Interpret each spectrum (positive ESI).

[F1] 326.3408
strong (>30%): 326.3419 [C21H44NO+ (precursor)] 285.2981 284.2946 [C18H38NO+ (loss of C3H6)]
medium (5-30%): 261.8953 84.0808 [C5H10N+] 70.0655 [C4H8N+] 69.0703 [C5H9+]
weak (<5%): 233.8997 74.0603 55.0547
Annotation: The ion is C21H44NO+. Confidence 0.98. Retention 6.2 min.

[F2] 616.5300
strong (>30%): 581.4919 [C39H65O3+ (loss of H2O + NH3)] 135.1169 [C10H15+] 133.1013 [C10H13+] 121.1015 [C9H13+] 113.0962 [C7H13O+] 109.1013 [C8H13+] 107.0856 [C8H11+] 95.0857 [C7H11+] 81.0701 [C6H9+] 79.0546 [C6H7+]
Annotation: Best ion formula, uncertain: C39H70NO4+. Confidence 0.83. Retention 6.2 min.

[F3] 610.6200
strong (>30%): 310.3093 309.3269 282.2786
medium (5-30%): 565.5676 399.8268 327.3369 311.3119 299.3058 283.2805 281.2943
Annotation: Unknown. Retention 7.1 min.

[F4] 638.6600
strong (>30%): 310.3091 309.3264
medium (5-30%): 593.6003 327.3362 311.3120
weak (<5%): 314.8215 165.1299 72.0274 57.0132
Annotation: Not annotated. Retention 7.2 min.

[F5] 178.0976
strong (>30%): 155.9340 138.0661 [C6H8N3O+ (loss of C3H4)] 137.0711 [C7H9N2O+ (loss of C2H3N)] 126.0662 [C5H8N3O+ (loss of C4H4)] 54.0344 [C3H4N+ (loss of C6H8N2O)]
medium (5-30%): 178.0978 [C9H12N3O+ (precursor)] 137.0814 116.9721 95.0603 [C5H7N2+ (loss of C4H5NO)] 73.0288
Annotation: The ion is C9H12N3O+. Confidence 0.92. Retention 7.2 min.

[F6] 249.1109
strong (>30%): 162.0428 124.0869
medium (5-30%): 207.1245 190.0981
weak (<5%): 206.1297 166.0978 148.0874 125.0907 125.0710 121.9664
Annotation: Unassigned. Retention 7.5 min.

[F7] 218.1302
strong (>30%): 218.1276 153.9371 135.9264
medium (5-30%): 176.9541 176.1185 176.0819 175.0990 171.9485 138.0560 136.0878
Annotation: Unknown. Retention 7.5 min.

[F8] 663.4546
strong (>30%): 551.3289 [C34H48O4P+ (loss of C8H16)] 495.2662 [C30H40O4P+ (loss of C12H24)] 439.2037 [C26H32O4P+] 383.1408 [C22H24O4P+]
medium (5-30%): 607.3918 [C38H56O4P+ (loss of C4H8)] 496.2694 327.0784 [C18H16O4P+] 57.0705 [C4H9+]
weak (<5%): 552.3350 384.1492
Annotation: The ion is C42H64O4P+. Likely class: Organic phosphoric acids and derivatives. Confidence 0.95. Retention 7.5 min.

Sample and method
Source given for the study: environmental samples
Instrument: Q Exactive
Preparation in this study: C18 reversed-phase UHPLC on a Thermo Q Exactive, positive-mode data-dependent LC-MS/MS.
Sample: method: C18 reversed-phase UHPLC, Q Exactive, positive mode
Data set: EMP 500 Metabolomics
MassIVE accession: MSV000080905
